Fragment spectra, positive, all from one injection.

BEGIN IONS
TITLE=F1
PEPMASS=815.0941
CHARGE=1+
69.034 3 C4H5O+
81.034 6 C5H5O+
109.029 4
127.039 2
219.029 1
235.024 2
259.024 3 C13H7O6+
277.034 100 C13H9O7+
289.034 2 C14H9O7+
303.013 18
319.009 1
321.024 2 C14H9O9+
333.023 3 C15H9O9+
351.035 13 C15H11O10+
445.039 2
459.057 2
477.067 4 C21H17O13+
END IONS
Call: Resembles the [M+H]+ spectrum of Pedunculagin (O=CC1OC(=O)c2cc(O)c(O)c(O)c2-c2c(cc(O)c(O)c2O)C(=O)OC1C1OC(=O)c2cc(O)c(O)c(O)c2-c2c(cc(O)c(O)c2O)C(=O)OCC1O, m/z 785.0832); the precursor differs by +CH2O. 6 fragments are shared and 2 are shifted. So [M+H]+ of C35H26O23. The link is tentative. Elutes at 3.9 min.

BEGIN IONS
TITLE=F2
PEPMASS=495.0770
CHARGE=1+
69.034 13 C4H5O+
71.050 3 C4H7O+
81.034 52 C5H5O+
85.029 8 C4H5O2+
97.029 9 C5H5O2+
99.045 7 C5H7O2+
109.029 47 C6H5O2+
127.039 18
145.049 6 C6H9O4+
184.133 3
219.029 13 C11H7O5+
231.028 3 C12H7O5+
235.024 26 C11H7O6+
245.009 12
247.023 3 C12H7O6+
249.039 3 C12H9O6+
259.023 3 C13H7O6+
261.040 6 C13H9O6+
263.018 13 C12H7O7+
273.003 25
277.034 6 C13H9O7+
287.020 7
289.034 7 C14H9O7+
291.014 11 C13H7O8+
300.998 12
301.032 3
305.028 10
315.013 3
319.009 13
333.024 69 C15H9O9+ (loss of C6H10O5)
351.034 37 C15H11O10+ (loss of C6H8O4)
375.035 7 C17H11O10+ (loss of C4H8O4)
417.049 3
463.047 6
477.066 13 C21H17O13+ (loss of H2O)
495.077 100 precursor
END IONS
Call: Composition C21H19O14+; not identified further. Estimated probability 0.98. Elutes at 3.9 min.

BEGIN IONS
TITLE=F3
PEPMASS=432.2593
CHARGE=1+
85.065 4 C5H9O+
95.086 11 C7H11+
107.086 1
113.060 9 C6H9O2+
119.086 4
121.101 2
123.081 11 C8H11O+
135.117 7 C10H15+
137.096 2
147.117 3
149.096 17 C10H13O+
151.148 2
161.133 11 C12H17+
163.112 8 C11H15O+
165.091 1
165.128 5 C11H17O+
179.143 3
189.127 14 C13H17O+
207.138 100 C13H19O2+
225.148 5 C13H21O3+
END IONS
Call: Ion C21H38NO8+, likely [M+NH4]+ of C21H34O8; structure open. Estimated probability 0.95. Elutes at 3.9 min.

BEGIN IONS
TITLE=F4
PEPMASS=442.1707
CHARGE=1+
85.029 2
127.039 2
145.049 2
153.018 1
180.030 1
220.060 79 C11H10NO4+
262.107 59 C14H16NO4+ (loss of C6H12O6)
280.118 100 C14H18NO5+ (loss of C6H10O5)
382.113 32 C17H20NO9+ (loss of C3H8O)
382.162 1
424.160 18 C20H26NO9+ (loss of H2O)
442.171 96 precursor
END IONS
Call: Ion formula probably C20H28NO10+. Estimated probability 0.87. Elutes at 3.9 min.

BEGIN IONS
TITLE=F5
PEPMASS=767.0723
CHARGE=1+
69.034 26 C4H5O+
81.034 3 C5H5O+
85.029 1
97.029 2
109.029 3 C6H5O2+
127.039 7
259.023 3 C13H7O6+
275.018 2 C13H7O7+
276.026 3
277.034 100 C13H9O7+
301.032 1
303.013 58
321.024 2 C14H9O9+
345.024 2
447.055 4 C20H15O12+
465.068 2
END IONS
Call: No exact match. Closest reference: Pedunculagin, O=CC1OC(=O)c2cc(O)c(O)c(O)c2-c2c(cc(O)c(O)c2O)C(=O)OC1C1OC(=O)c2cc(O)c(O)c(O)c2-c2c(cc(O)c(O)c2O)C(=O)OCC1O ([M+H]+ 785.0832), shifted by -18.0106 (-H2O). 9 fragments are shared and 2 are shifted. Ion formula C34H23O21+. Suggests water lost: an anhydro form, or an in-source dehydration ion of the same compound. The scaffold is a hypothesis. Elutes at 4.0 min.

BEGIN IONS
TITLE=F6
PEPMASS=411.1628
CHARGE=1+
201.037 16 C6H10NaO6+
203.053 62 C6H12NaO6+
231.099 11 C12H16NaO3+ (loss of C6H12O6)
233.114 4 C12H18NaO3+ (loss of C6H10O6)
249.109 1
411.160 100 precursor
END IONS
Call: Ion C18H28NaO9+, likely [M+Na]+ of C18H28O9; structure open. Estimated probability 0.99. Elutes at 4.0 min.

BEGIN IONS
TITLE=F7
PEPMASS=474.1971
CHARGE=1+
56.050 1
69.034 2
82.066 2
84.081 37 C5H10N+
97.029 3
98.097 78 C6H12N+
100.076 3
124.112 20 C8H14N+
126.128 14 C8H16N+
127.039 1
142.123 96 C8H16NO+
144.138 100 C8H18NO+
153.018 90 C7H5O4+
160.133 97 C8H18NO2+
171.029 3
285.060 1
297.059 2
315.071 3
456.187 1
474.197 35 precursor
END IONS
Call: Ion formula probably C21H32NO11+. This ion alone may not settle the call. Estimated probability 0.89. Elutes at 4.0 min.

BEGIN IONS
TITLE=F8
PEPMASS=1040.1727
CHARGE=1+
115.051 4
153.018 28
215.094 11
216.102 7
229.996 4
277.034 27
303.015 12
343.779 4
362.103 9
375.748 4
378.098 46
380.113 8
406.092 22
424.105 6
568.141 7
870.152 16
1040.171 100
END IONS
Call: No confident match or formula. Elutes at 4.1 min.

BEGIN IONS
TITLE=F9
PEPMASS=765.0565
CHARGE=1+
69.034 10 C4H5O+
81.034 31 C5H5O+
85.029 4 C4H5O2+
97.029 4
99.044 2
103.040 1
109.029 19 C6H5O2+
127.039 11
172.014 1
188.896 1
217.013 2
219.029 3
231.029 2
235.023 7 C11H7O6+
245.008 7
247.024 2
259.025 2
263.020 5 C12H7O7+
273.002 8
275.019 4
276.027 7
277.034 31 C13H9O7+
277.064 2
291.014 4
300.998 8
303.013 100
319.008 55
321.027 2
337.019 2
361.021 4 C16H9O10+
389.014 3
417.047 1
445.039 7 C20H13O12+
447.058 2
463.051 12
765.056 14 precursor
END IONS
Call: Composition C34H21O21+; not identified further. Estimated probability 0.98. Elutes at 4.1 min.

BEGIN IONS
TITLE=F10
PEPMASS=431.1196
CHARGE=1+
97.029 11 C5H5O2+
137.046 29 C5H5N4O+
163.039 100 C9H7O3+
295.081 15 C14H15O7+ (loss of C5H4N4O)
END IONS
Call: Ion C19H19N4O8+, likely [M+H]+ of C19H18N4O8; structure open. Estimated probability 0.99. Elutes at 4.2 min.

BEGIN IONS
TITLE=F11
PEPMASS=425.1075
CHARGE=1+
69.034 1
81.034 3
85.029 2
97.029 4
109.029 5 C6H5O2+
111.044 1
127.039 100
137.023 92 C7H5O3+
145.049 1
155.034 13 C7H7O4+
281.037 1
281.066 17 C13H13O7+ (loss of C6H8O4)
299.076 4 C13H15O8+ (loss of C6H6O3)
425.104 1 precursor
END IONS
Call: Ion C19H21O11+, likely [M+H]+ of C19H20O11; structure open. Estimated probability 0.99. Elutes at 4.2 min.

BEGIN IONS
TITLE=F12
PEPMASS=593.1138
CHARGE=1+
127.039 76
153.018 100 C7H5O4+
297.060 7 C13H13O8+
305.029 26 C14H9O8+
449.073 4 C20H17O12+ (loss of C6H8O4)
END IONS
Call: Ion C26H25O16+, likely [M+H]+ of C26H24O16; structure open. Estimated probability 0.97. Elutes at 4.2 min.

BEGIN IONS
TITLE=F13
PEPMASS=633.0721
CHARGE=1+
69.034 2
81.034 11 C5H5O+
109.029 14 C6H5O2+
127.039 3
153.018 100 C7H5O4+
235.023 2
273.002 2
297.060 2
319.008 3
337.019 8 C14H9O10+
401.048 1
445.040 9 C20H13O12+ (loss of C7H8O6)
463.051 10 C20H15O13+ (loss of C7H6O5)
615.057 2
633.074 2 precursor
END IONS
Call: Composition C27H21O18+; not identified further. Estimated probability 0.99. Elutes at 4.2 min.

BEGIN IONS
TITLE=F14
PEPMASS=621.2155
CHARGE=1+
108.888 1
196.108 2
205.047 8 C9H10NaO4+
232.070 12 C11H13NaO4+•
233.076 1
249.072 6 C11H14NaO5+
381.116 17 C16H22NaO9+
393.112 2
395.130 13 C17H24NaO9+
411.128 3
459.163 21 C22H28NaO9+ (loss of C6H10O5)
459.233 2 C24H36NaO7+ (loss of C4H2O7)
459.245 1
610.845 1
621.215 100 precursor
END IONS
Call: Ion C28H38NaO14+, likely [M+Na]+ of C28H38O14; structure open. Class: Lignan glycosides. Estimated probability 0.99. Elutes at 4.3 min.
Candidates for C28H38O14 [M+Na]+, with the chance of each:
- COc1cc(C=CCO)cc(OC)c1OC(CO)C(O)c1cc(OC)c(OC2OC(CO)C(O)C(O)C2O)c(OC)c1: 44%
- COc1cc(C(O)C(COC2OC(CO)C(O)C(O)C2O)Oc2c(OC)cc(CC=CO)cc2OC)cc(OC)c1O: 4%
- COc1cc(OC(CO)C(O)c2cc(OC)c(OC3OC(CO)C(O)C(O)C3O)c(OC)c2)c(OC)cc1C=CCO: 4%
- other: 48%

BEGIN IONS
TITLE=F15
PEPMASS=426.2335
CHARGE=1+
57.034 3
66.958 1
71.050 40 C4H7O+
75.045 5 C3H7O2+
83.050 4 C5H7O+
85.029 100 C4H5O2+
87.045 2
97.029 3
111.045 5 C6H7O2+
127.039 6
129.055 67 C6H9O3+
145.050 9 C6H9O4+
147.065 29 C6H11O4+
163.061 2
164.092 8 C6H14NO4+
255.087 3
273.094 2
308.189 2
308.228 2
END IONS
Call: Ion C18H36NO10+, likely [M+NH4]+ of C18H32O10; structure open. Estimated probability 0.99. Elutes at 4.3 min.
Candidates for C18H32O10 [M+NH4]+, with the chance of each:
- CCC=CCCOC1OC(COC2OC(C)C(O)C(O)C2O)C(O)C(O)C1O: 17%
- other: 83%

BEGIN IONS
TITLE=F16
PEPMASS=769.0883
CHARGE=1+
81.034 2
109.029 3
127.039 4
153.018 100 C7H5O4+
171.029 1
233.045 1
261.040 1
275.018 1
277.034 24 C13H9O7+
279.050 2
303.013 25
769.085 1 precursor
END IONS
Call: Composition C34H25O21+; not identified further. Estimated probability 0.98. Elutes at 4.3 min.

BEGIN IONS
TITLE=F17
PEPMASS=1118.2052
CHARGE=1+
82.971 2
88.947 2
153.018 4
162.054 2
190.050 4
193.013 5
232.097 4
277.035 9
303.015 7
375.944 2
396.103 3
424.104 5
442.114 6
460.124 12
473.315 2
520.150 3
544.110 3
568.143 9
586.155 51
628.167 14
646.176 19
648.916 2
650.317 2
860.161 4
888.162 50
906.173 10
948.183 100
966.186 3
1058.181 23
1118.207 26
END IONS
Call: Unknown. Elutes at 4.4 min.

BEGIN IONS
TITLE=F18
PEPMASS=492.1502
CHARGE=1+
97.029 1
109.029 5 C6H5O2+
127.039 14
130.065 6 C9H8N+
145.049 2
148.076 2
155.034 1
158.060 2
176.071 100 C10H10NO2+
197.044 2
204.065 4
222.076 19 C11H12NO4+
330.097 8 C17H16NO6+ (loss of C6H10O5)
348.108 4 C17H18NO7+ (loss of C6H8O4)
END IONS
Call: Ion formula probably C23H26NO11+. Estimated probability 0.81. Elutes at 4.4 min.

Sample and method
Source: Punica granatum
Mass spectrometer: Orbitrap Fusion
Material: leaf
Setting: botanical garden, adult live plants
Title: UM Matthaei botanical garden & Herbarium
Tags: Plant peptides
Repository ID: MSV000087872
